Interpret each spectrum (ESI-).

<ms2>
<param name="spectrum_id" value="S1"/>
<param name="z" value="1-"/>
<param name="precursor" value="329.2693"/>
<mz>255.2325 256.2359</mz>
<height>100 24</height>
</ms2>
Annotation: The ion is C19H37O4-. tR 208 s. Energy setting: 77.
Peak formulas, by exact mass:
255.2325 C16H31O2- loss of C3H6O2

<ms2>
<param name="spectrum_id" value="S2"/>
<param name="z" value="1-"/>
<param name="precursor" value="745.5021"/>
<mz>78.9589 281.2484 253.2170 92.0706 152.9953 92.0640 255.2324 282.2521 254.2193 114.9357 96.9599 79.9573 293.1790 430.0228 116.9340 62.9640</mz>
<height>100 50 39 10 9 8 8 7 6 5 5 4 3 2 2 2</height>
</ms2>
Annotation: Head-group and chain ions give phosphatidylglycerol (or its isomer BMP): PG 16:1_18:1, C40H75O10P, [M-H]-. tR 184 s. Energy setting: 77.
Peak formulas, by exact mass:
78.9589 O3P-
152.9953 C3H6O5P-
253.2170 C16H29O2-
255.2324 C16H31O2-
281.2484 C18H33O2-

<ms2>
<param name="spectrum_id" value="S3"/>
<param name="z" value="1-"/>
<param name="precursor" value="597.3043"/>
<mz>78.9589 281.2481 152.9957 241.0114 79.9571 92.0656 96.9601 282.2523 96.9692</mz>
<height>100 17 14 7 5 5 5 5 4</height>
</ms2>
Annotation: lysophosphatidylinositol; LPI 18:1; C27H51O12P; [M-H]-. tR 205 s. Energy setting: 77.
Peak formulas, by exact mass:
78.9589 O3P-
96.9692 H2O4P-
152.9957 C3H6O5P-
241.0114 C6H10O8P-
281.2481 C18H33O2-

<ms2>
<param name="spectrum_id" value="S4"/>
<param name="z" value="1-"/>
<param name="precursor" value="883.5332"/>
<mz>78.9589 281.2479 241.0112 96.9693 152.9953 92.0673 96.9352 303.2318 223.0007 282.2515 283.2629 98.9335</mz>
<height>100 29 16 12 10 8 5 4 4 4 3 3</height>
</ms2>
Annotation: Head-group and chain ions give phosphatidylinositol: PI 18:1_20:4, C47H81O13P, [M-H]-. tR 188 s. Energy setting: 77.
Peak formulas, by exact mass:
78.9589 O3P-
96.9693 H2O4P-
152.9953 C3H6O5P-
241.0112 C6H10O8P-
281.2479 C18H33O2-
303.2318 C20H31O2-

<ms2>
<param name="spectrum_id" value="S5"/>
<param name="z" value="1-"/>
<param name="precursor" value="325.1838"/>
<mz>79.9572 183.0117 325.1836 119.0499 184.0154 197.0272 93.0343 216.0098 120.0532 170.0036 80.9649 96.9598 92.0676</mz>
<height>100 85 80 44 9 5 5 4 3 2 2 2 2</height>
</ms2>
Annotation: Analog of C11-LAS (CCCCCCC(CCCC)c1ccc(S(=O)(=O)O)cc1); mass difference +14.0157, +CH2. Ion C18H29O3S-, neutral C18H30O3S. Likely change: one more CH2 (methylated form or homolog). tR 195 s. Energy setting: 77.
Peak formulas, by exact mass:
80.9649 HO3S-
93.0343 C6H5O-
119.0499 C8H7O-
183.0117 C8H7O3S- loss of C10H22
197.0272 C9H9O3S- loss of C9H20
325.1836 precursor

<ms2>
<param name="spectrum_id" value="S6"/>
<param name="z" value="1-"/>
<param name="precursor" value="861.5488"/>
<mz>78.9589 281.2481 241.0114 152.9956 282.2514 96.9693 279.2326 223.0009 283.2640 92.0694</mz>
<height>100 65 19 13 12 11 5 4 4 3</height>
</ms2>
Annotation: Lipid: PI 18:1_18:1 (C45H83O13P, [M-H]-). tR 184 s. Energy setting: 77.
Peak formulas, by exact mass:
78.9589 O3P-
96.9693 H2O4P-
152.9956 C3H6O5P-
223.0009 C6H8O7P-
241.0114 C6H10O8P-
279.2326 C18H31O2-
281.2481 C18H33O2-

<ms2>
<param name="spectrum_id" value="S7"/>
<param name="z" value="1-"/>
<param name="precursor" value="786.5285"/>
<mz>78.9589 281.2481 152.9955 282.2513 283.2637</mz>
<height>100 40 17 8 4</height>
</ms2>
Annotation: C42H78NO10P, seen as [M-H]-: PS 18:1_18:1. tR 184 s. Energy setting: 77.
Peak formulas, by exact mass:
78.9589 O3P-
152.9955 C3H6O5P-
281.2481 C18H33O2-

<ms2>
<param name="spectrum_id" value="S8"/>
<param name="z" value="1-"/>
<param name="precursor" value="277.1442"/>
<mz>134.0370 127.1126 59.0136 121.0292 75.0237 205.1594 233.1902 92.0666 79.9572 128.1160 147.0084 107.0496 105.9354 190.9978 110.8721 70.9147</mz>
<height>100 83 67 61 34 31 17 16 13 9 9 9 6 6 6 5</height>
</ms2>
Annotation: C16H21O4-; most likely C16H22O4 as [M-H]-. No structure assigned. Class: Benzene and substituted derivatives. tR 203 s. Energy setting: 77.
Peak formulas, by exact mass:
59.0136 C2H3O2-
107.0496 C7H7O- loss of C9H14O3
121.0292 C7H5O2- loss of C9H16O2
127.1126 C8H15O- loss of C8H6O3
134.0370 C8H6O2-•
205.1594 C14H21O- loss of C2O3
Chance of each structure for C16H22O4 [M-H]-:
Octyl hydrogen phthalate, CCCCCCCCOC(=O)c1ccccc1C(=O)O: 0.21
MEHP, CCCCC(CC)COC(=O)c1ccccc1C(=O)O: 0.16
not listed: 0.63

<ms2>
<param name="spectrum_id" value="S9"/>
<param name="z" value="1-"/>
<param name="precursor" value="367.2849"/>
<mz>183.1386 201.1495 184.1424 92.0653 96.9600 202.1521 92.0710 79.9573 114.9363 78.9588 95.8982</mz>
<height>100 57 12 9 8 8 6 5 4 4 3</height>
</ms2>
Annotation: The ion is C22H39O4-. tR 182 s. Energy setting: 77.
Peak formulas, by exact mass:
183.1386 C11H19O2- loss of C11H20O2
201.1495 C11H21O3- loss of C11H18O

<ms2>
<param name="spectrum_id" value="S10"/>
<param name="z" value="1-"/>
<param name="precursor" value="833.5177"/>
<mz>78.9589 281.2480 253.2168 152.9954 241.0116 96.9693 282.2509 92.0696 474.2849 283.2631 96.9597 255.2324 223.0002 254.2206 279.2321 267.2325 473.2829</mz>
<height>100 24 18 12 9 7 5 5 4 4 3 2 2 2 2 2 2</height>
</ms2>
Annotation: Head-group and chain ions give phosphatidylinositol: PI 16:1_18:1, C43H79O13P, [M-H]-. tR 188 s. Energy setting: 77.
Peak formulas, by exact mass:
78.9589 O3P-
96.9693 H2O4P-
152.9954 C3H6O5P-
241.0116 C6H10O8P-
253.2168 C16H29O2-
281.2480 C18H33O2-

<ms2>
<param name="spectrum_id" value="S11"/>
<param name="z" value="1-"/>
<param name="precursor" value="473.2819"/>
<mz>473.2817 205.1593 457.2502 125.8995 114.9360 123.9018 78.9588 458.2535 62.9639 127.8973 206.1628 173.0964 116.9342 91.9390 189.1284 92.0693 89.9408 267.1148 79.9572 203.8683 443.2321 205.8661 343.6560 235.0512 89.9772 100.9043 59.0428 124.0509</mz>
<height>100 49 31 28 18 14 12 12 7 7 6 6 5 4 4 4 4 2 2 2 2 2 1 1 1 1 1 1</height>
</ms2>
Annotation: C28H42O4P-; most likely C28H43O4P as [M-H]-. No structure assigned. tR 196 s. Energy setting: 77.
Peak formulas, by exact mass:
78.9588 O3P-
173.0964 C12H13O-
189.1284 C13H17O-
205.1593 C14H21O-
267.1148 C14H20O3P-
457.2502 C27H38O4P- loss of CH4
473.2817 precursor
Chance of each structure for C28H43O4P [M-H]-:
bis(2,4-ditert-butylphenyl) hydrogen phosphate, CC(C)(C)c1ccc(OP(=O)(O)Oc2ccc(C(C)(C)C)cc2C(C)(C)C)c(C(C)(C)C)c1: 0.14
bis(3,5-ditert-butyl-4-hydroxyphenyl)phosphinic acid, CC(C)(C)c1cc(P(=O)(O)c2cc(C(C)(C)C)c(O)c(C(C)(C)C)c2)cc(C(C)(C)C)c1O: 0.06
not listed: 0.80

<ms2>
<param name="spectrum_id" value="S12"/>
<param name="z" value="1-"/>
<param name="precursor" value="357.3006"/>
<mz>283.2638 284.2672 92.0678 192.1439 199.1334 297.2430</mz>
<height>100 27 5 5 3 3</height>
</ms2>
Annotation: The ion is C21H41O4-. tR 204 s. Energy setting: 77.
Peak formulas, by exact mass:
283.2638 C18H35O2- loss of C3H6O2

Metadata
MS platform: Thermo Q Exactive Orbitrap
Method: MS/MS negative mode
Run type: pooled QC
Sample metadata: chromatography: HILIC; SeQuant ZIC-pHILIC (150 x 4.2 mm, 5 um); material: Cultured cells
Study: Chemoresistant Cancer Cell Lines are Characterized by Migratory, Amino Acid Metabolism, Protein Catabolism and IFN1 Signalling Perturbations
